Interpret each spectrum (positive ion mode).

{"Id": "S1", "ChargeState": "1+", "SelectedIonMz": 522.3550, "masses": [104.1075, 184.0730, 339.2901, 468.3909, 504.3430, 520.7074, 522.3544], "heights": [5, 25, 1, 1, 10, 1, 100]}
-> lysophosphatidylcholine; LPC 18:1; C26H52NO7P; [M+H]+. Elutes at 109 s.
Fragment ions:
- 522.3544: C26H53NO7P+ (precursor)
- 504.3430: C26H51NO6P+ loss of H2O
- 339.2901: C21H39O3+
- 184.0730: C5H15NO4P+
- 104.1075: C5H14NO+

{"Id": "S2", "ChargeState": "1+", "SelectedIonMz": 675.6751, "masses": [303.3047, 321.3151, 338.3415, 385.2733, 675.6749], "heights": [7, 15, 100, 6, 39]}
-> Composition C44H87N2O2+; not identified further. Likely class: Fatty Acyls. (p = 0.98). Elutes at 267 s.
Fragment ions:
- 675.6749: C44H87N2O2+ (precursor)
- 338.3415: C22H44NO+
- 321.3151: C22H41O+
- 303.3047: C22H39+

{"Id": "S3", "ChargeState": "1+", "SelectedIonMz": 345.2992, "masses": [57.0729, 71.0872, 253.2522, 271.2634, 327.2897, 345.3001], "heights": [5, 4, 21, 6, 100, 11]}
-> Composition C20H41O4+; not identified further. Likely class: Glycerolipids. (p = 1.00). Elutes at 189 s.
Fragment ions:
- 345.3001: C20H41O4+ (precursor)
- 327.2897: C20H39O3+ loss of H2O
- 271.2634: C17H35O2+ loss of C3H6O2
- 253.2522: C17H33O+ loss of C3H8O3

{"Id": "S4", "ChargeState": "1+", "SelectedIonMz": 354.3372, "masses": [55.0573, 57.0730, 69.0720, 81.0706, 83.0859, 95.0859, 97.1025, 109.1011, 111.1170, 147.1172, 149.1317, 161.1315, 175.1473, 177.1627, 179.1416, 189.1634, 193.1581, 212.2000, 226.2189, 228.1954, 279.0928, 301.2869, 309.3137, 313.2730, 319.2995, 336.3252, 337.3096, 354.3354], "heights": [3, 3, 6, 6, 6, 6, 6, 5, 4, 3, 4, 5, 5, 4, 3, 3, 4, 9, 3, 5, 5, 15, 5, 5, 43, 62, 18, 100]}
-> Composition C22H44NO2+; not identified further. (p = 1.00). Elutes at 159 s.
Fragment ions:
- 354.3354: C22H44NO2+ (precursor)
- 337.3096: C22H41O2+ loss of NH3
- 336.3252: C22H42NO+ loss of H2O
- 319.2995: C22H39O+ loss of H2O + NH3
- 309.3137: C21H41O+ loss of CH3NO
- 228.1954: C13H26NO2+
- 212.2000: C13H26NO+
- 193.1581: C13H21O+
- 189.1634: C14H21+
- 175.1473: C13H19+
- 149.1317: C11H17+
- 147.1172: C11H15+
- 111.1170: C8H15+
- 109.1011: C8H13+
- 95.0859: C7H11+
- 83.0859: C6H11+
- 81.0706: C6H9+

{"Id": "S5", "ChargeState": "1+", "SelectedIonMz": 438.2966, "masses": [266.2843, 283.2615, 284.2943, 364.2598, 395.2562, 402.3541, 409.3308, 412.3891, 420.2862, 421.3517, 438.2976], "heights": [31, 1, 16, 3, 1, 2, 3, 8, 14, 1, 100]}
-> Tentative: LPE O-16:1 (C21H44NO6P, [M+H]+). Double-bond position and branching are not determined. Class: ether lysophosphatidylethanolamine. Elutes at 119 s.
Fragment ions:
- 438.2976: C21H45NO6P+ (precursor)
- 420.2862: C21H43NO5P+ loss of H2O
- 364.2598: C18H39NO4P+ loss of C3H6O2
- 284.2943: C18H38NO+
- 266.2843: C18H36N+

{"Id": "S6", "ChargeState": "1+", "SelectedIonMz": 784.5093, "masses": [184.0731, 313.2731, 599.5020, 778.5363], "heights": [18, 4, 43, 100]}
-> [M+H]+ of PS 36:4, C42H74NO10P (rule-based lipid annotation). Elutes at 319 s.
Fragment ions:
- 599.5020: C39H67O4+
- 313.2731: C19H37O3+

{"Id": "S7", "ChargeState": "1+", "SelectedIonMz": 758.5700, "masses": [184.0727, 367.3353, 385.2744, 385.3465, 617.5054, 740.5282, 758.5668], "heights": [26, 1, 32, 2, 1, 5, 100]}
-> phosphatidylcholine; PC 34:2; C42H80NO8P; [M+H]+. Elutes at 278 s.
Fragment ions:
- 758.5668: C42H81NO8P+ (precursor)
- 617.5054: C39H70O3P+
- 385.3465: C27H45O+
- 385.2744: C25H37O3+
- 367.3353: C27H43+
- 184.0727: C5H15NO4P+

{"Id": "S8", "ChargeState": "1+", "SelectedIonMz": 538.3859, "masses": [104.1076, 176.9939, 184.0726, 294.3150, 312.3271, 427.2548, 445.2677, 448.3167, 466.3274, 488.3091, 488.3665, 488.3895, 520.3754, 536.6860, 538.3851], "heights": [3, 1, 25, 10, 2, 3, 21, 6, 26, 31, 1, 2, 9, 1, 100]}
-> lysophosphatidylcholine; LPC 19:0; C27H56NO7P; [M+H]+. Branching and the place of the chain on the backbone are not determined. Elutes at 175 s.
Fragment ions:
- 538.3851: C27H57NO7P+ (precursor)
- 520.3754: C27H55NO6P+ loss of H2O
- 466.3274: C23H49NO6P+ loss of C4H8O
- 448.3167: C23H47NO5P+ loss of C4H10O2
- 312.3271: C20H42NO+
- 294.3150: C20H40N+
- 184.0726: C5H15NO4P+
- 176.9939: C5H6O5P+
- 104.1076: C5H14NO+

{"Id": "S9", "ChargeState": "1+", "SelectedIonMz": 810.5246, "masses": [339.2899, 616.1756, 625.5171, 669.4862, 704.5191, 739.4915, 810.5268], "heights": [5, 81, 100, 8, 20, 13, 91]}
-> phosphatidylserine; PS 38:5; C44H76NO10P; [M+H]+. Elutes at 324 s.
Fragment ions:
- 810.5268: C44H77NO10P+ (precursor)
- 739.4915: C41H72O9P+ loss of C3H5NO
- 669.4862: C38H70O7P+
- 339.2899: C21H39O3+

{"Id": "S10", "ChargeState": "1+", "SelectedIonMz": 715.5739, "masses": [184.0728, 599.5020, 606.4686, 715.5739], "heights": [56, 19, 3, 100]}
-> SM 35:2;O2, C40H79N2O6P, [M+H]+; sphingomyelin by its class-specific fragments. Sum composition; the individual chains are not resolved. Elutes at 341 s.
Fragment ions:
- 715.5739: C40H80N2O6P+ (precursor)
- 184.0728: C5H15NO4P+

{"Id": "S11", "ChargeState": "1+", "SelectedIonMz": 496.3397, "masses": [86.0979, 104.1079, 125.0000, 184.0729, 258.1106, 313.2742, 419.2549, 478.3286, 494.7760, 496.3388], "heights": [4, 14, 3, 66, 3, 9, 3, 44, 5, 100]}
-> LPC 16:0, C24H50NO7P, [M+H]+; lysophosphatidylcholine by its class-specific fragments. Branching and the place of the chain on the backbone are not determined. Elutes at 95 s.
Fragment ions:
- 496.3388: C24H51NO7P+ (precursor)
- 478.3286: C24H49NO6P+ loss of H2O
- 419.2549: C21H40O6P+ loss of C3H11NO
- 313.2742: C19H37O3+
- 258.1106: C8H21NO6P+
- 184.0729: C5H15NO4P+
- 125.0000: C2H6O4P+
- 104.1079: C5H14NO+

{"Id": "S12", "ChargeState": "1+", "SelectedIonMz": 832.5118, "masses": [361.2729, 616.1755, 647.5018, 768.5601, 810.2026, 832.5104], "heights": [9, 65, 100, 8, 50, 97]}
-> Fragments are those of a phosphatidylserine. Mass fits PS 40:8, C46H74NO10P, as [M+H]+. Sum composition; the individual chains are not resolved. Elutes at 292 s.
Fragment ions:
- 832.5104: C46H75NO10P+ (precursor)
- 361.2729: C23H37O3+

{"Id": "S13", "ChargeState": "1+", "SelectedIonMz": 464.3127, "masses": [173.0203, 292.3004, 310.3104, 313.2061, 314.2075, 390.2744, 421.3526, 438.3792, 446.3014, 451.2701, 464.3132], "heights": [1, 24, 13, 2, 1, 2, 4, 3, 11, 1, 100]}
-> Lipid LPE O-18:2 (C23H46NO6P, [M+H]+); chains and positions are not fixed. (p = 0.93). Elutes at 133 s.
Fragment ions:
- 464.3132: C23H47NO6P+ (precursor)
- 446.3014: C23H45NO5P+ loss of H2O
- 310.3104: C20H40NO+
- 292.3004: C20H38N+
- 173.0203: C3H10O6P+

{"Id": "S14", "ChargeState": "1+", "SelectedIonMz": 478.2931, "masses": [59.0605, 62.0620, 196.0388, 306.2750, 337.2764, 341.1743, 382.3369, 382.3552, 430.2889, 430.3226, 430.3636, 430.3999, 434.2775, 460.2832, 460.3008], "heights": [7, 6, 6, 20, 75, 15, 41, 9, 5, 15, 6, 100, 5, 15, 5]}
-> Lipid: LPE 18:2 (C23H44NO7P, [M+H]+). The chain is known only by its carbons and double bonds. Elutes at 85 s.
Fragment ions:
- 460.2832: C23H43NO6P+ loss of H2O
- 341.1743: C14H30O7P+

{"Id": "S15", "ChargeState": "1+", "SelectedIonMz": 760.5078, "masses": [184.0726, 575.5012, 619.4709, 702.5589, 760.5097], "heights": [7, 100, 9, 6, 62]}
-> Level 3: PS 34:2 | C40H74NO10P | [M+H]+. Elutes at 318 s.
Fragment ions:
- 760.5097: C40H75NO10P+ (precursor)
- 619.4709: C34H68O7P+
- 575.5012: C37H67O4+

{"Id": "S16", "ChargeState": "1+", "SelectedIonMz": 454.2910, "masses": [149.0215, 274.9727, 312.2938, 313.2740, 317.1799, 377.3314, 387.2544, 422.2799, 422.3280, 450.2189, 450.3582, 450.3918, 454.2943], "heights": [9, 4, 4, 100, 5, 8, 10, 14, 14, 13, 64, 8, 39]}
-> Level 3: LPE 16:0 | C21H44NO7P | [M+H]+. Elutes at 95 s.
Fragment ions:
- 454.2943: C21H45NO7P+ (precursor)
- 313.2740: C19H37O3+

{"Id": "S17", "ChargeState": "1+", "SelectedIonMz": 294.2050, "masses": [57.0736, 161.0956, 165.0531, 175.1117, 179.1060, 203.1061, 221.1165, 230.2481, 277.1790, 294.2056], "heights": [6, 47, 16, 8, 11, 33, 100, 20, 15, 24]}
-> Composition C17H28NO3+; not identified further. Likely class: Benzene and substituted derivatives. (p = 1.00). Elutes at 55 s.
Fragment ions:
- 294.2056: C17H28NO3+ (precursor)
- 277.1790: C17H25O3+ loss of NH3
- 221.1165: C13H17O3+ loss of C4H11N
- 179.1060: C11H15O2+
- 175.1117: C12H15O+
- 161.0956: C11H13O+

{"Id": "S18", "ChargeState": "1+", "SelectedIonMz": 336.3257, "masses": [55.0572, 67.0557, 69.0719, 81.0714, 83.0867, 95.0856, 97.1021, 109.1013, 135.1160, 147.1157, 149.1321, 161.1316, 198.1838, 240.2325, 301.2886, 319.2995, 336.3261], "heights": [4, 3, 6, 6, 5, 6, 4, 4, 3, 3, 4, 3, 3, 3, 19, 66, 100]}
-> Composition C22H42NO+; not identified further. (p = 0.99). Elutes at 228 s.
Fragment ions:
- 336.3261: C22H42NO+ (precursor)
- 319.2995: C22H39O+ loss of NH3
- 301.2886: C22H37+ loss of H2O + NH3
- 240.2325: C15H30NO+ loss of C7H12
- 161.1316: C12H17+
- 149.1321: C11H17+
- 135.1160: C10H15+
- 109.1013: C8H13+
- 97.1021: C7H13+
- 95.0856: C7H11+

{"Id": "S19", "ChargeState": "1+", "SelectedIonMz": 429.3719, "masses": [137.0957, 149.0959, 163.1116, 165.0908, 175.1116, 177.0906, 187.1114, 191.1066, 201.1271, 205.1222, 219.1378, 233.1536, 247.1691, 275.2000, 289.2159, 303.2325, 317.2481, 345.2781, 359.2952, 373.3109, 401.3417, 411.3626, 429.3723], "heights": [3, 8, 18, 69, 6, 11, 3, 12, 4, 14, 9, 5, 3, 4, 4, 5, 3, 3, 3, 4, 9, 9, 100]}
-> Composition C29H49O2+; not identified further. Likely class: Prenol lipids. (p = 0.99). Elutes at 325 s.
Fragment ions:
- 429.3723: C29H49O2+ (precursor)
- 411.3626: C29H47O+ loss of H2O
- 401.3417: C27H45O2+ loss of C2H4
- 373.3109: C25H41O2+ loss of C4H8
- 359.2952: C24H39O2+ loss of C5H10
- 345.2781: C23H37O2+ loss of C6H12
- 317.2481: C21H33O2+
- 303.2325: C20H31O2+
- 289.2159: C19H29O2+
- 275.2000: C18H27O2+
- 247.1691: C16H23O2+
- 233.1536: C15H21O2+
- 219.1378: C14H19O2+
- 205.1222: C13H17O2+
- 201.1271: C14H17O+
- 191.1066: C12H15O2+
- 187.1114: C13H15O+
- 177.0906: C11H13O2+
- 175.1116: C12H15O+
- 165.0908: C10H13O2+
- 163.1116: C11H15O+
- 149.0959: C10H13O+
- 137.0957: C9H13O+

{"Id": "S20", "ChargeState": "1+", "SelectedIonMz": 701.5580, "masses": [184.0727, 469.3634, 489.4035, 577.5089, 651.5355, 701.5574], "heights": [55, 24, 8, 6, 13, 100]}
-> Level 3: SM 34:2;O2 | C39H77N2O6P | [M+H]+. Elutes at 326 s.
Fragment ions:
- 701.5574: C39H78N2O6P+ (precursor)
- 184.0727: C5H15NO4P+

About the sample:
Organism or sample type: Rattus norvegicus
Preparation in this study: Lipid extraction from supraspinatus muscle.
This injection: health: rotator cuff tear; time: 10 days after surgery; material: supraspinatus muscle; setting: left shoulder
Project: Metabolomics Workbench ST000666 - GNPS - Rat Rotator Cuff Lipidomics
Repository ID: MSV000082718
